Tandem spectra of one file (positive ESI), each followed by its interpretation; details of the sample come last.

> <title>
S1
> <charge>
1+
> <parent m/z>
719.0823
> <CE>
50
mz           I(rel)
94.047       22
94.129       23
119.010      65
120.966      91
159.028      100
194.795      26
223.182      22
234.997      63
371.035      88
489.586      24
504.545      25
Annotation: The ion is C20H26N8NaO16P2+. Likely class: Purine nucleotides. Retention time: 714 s.

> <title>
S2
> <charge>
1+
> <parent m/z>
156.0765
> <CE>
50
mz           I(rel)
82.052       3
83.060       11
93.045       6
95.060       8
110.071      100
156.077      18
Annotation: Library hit: histidine; C6H9N3O2; [M+H]+; NC(Cc1cnc[nH]1)C(=O)O. (Organic acids and derivatives > Carboxylic acids and derivatives). Retention time: 726 s.

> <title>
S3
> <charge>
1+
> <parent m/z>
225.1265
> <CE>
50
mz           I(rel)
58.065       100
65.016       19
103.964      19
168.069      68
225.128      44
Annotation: The ion is C8H21N2O3S+. Retention time: 690 s.

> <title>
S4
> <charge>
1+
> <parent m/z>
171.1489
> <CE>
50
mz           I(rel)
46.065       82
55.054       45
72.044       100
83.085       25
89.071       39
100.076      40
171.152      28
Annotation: The ion is C9H19N2O+. Likely class: Organic carbonic acids and derivatives. Retention time: 675 s.

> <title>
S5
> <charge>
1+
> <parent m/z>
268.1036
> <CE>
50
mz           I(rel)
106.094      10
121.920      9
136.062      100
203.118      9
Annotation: The ion is C10H14N5O4+. Retention time: 649 s.
Candidates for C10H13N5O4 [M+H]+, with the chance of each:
- 17% 2-(hydroxymethyl)-5-(2-imino-1H-purin-9-yl)oxolane-3,4-diol, N=c1nc2c(c[nH]1)ncn2C1OC(CO)C(O)C1O
- 6% Adenosine, Nc1ncnc2c1ncn2C1OC(CO)C(O)C1O
- 5% 2-(6-aminopurin-9-yl)oxane-3,4,5-triol, Nc1ncnc2c1ncn2C1OCC(O)C(O)C1O
- 72% other

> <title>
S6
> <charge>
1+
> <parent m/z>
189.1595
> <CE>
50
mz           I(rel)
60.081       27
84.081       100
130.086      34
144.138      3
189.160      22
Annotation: Putatively Nepsilon,nepsilon,nepsilon-trimethyllysine (C9H20N2O2, [M+H]+): C[N+](C)(C)CCCCC(N)C(=O)[O-] Stereochemistry is not determined. (Organic acids and derivatives > Carboxylic acids and derivatives). Retention time: 735 s.

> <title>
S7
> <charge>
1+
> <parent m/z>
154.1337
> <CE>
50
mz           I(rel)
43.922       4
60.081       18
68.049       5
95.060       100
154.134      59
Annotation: The ion is C8H16N3+. May be an in-source fragment. Retention time: 659 s.

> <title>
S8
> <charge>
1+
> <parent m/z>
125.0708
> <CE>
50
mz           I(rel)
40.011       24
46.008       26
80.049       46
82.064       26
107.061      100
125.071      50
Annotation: Likely formula C6H8N2O ([M+H]+, ion C6H9N2O+). Retention time: 643 s.
Candidates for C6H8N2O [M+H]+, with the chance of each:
- 48% 2,4-diaminophenol, Nc1ccc(O)c(N)c1
- 3% 4,6-dimethyl-1H-pyrimidin-2-one, Cc1cc(C)[nH]c(=O)n1
- 49% other

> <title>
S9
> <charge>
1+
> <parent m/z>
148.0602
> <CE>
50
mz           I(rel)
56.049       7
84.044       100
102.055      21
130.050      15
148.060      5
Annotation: Level 2: glutamic acid | C5H9NO4 | [M+H]+ | O=C(O)CCC(N)C(=O)O. Compound class: Organic acids and derivatives > Carboxylic acids and derivatives. Retention time: 660 s.

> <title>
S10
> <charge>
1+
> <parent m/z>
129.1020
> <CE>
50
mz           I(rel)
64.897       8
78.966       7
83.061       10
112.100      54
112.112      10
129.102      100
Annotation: The ion is C6H13N2O+. Retention time: 650 s.
Candidates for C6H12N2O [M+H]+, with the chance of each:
- 28% N-(3,4,5,6-tetrahydro-2H-azepin-7-yl)hydroxylamine, ONC1=NCCCCC1
- 72% other

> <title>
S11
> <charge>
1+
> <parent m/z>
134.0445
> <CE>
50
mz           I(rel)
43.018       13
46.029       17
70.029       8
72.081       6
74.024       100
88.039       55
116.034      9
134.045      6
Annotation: Putatively Aspartic acid (C4H7NO4, [M+H]+): NC(CC(=O)O)C(=O)O. (Organic acids and derivatives > Carboxylic acids and derivatives). Retention time: 714 s.

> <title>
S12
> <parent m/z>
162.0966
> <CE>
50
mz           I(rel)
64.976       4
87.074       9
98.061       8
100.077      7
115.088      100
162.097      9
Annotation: No confident match or formula. Retention time: 718 s.

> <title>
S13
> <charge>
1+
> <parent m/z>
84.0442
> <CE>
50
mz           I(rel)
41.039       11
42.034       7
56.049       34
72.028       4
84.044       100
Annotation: The ion is C4H6NO+. May be an in-source fragment. Retention time: 661 s.

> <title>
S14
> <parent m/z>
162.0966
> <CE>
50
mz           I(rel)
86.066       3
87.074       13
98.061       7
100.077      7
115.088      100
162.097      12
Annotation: Not annotated. Retention time: 727 s.

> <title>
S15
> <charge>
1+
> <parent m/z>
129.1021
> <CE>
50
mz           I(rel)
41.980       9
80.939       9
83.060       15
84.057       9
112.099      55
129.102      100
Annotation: The ion is C6H13N2O+. Retention time: 676 s.
Candidates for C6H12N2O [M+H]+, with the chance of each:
- 28% N-(3,4,5,6-tetrahydro-2H-azepin-7-yl)hydroxylamine, ONC1=NCCCCC1
- 72% other

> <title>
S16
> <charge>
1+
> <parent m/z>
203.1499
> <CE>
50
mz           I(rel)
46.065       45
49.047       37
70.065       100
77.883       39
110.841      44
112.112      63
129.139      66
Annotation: The ion is C8H19N4O2+. Retention time: 654 s.

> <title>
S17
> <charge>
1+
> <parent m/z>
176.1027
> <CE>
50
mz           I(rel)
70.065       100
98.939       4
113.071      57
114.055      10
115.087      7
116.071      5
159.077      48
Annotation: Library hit: Citrulline; C6H13N3O3; [M+H]+; O=C(O)C(N)CCCNC(N)=O. Regioisomers cannot be ruled out by MS2. Belongs to Organic acids and derivatives / Carboxylic acids and derivatives. Retention time: 653 s.

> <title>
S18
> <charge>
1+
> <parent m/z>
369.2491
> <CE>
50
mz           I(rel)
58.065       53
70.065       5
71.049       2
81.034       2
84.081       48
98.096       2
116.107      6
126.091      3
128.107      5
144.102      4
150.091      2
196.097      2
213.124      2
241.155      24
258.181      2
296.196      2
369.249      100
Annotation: Tentative composition C18H33N4O4+. Retention time: 702 s.

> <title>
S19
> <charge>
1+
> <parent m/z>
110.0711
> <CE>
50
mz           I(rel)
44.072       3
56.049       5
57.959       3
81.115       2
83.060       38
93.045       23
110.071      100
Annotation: The ion is C5H8N3+. May be an in-source fragment. Retention time: 725 s.

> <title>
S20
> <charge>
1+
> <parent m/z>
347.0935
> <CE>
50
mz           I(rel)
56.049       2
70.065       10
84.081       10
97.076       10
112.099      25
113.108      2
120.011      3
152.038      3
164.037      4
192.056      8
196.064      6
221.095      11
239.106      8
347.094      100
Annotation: Likely formula C10H22N2O7S2 ([M+H]+, ion C10H23N2O7S2+). Likely class: Diazinanes. Retention time: 679 s.
Candidates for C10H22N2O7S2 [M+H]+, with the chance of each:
- 21% O=S(=O)(O)CCOCCN1CCN(CCS(=O)(=O)O)CC1 (in silico)
- 5% O=S(=O)(O)CCOS(=O)(=O)CCN1CCN(CCO)CC1
- 74% other

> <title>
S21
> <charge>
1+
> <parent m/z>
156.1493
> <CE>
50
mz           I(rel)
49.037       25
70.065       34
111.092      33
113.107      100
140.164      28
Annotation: Likely formula C8H17N3 ([M+H]+, ion C8H18N3+). Retention time: 657 s.
Candidates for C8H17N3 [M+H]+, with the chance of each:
- 28% 1-[2-(aziridin-1-yl)ethyl]piperazine, C1CN(CCN2CC2)CCN1
- 72% other

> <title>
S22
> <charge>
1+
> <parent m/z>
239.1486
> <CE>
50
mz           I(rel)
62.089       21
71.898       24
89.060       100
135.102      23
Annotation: The ion is C10H23O6+. Retention time: 719 s.
Candidates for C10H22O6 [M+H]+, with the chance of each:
- 48% pentaethylene glycol, OCCOCCOCCOCCOCCO
- 52% other

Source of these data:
Source: Homo sapiens (uninfected)
Instrument: Thermo Orbitrap Exploris 240
Time: 8 h
Dose: 41 µM
Health: uninfected
Material: red blood cells
Run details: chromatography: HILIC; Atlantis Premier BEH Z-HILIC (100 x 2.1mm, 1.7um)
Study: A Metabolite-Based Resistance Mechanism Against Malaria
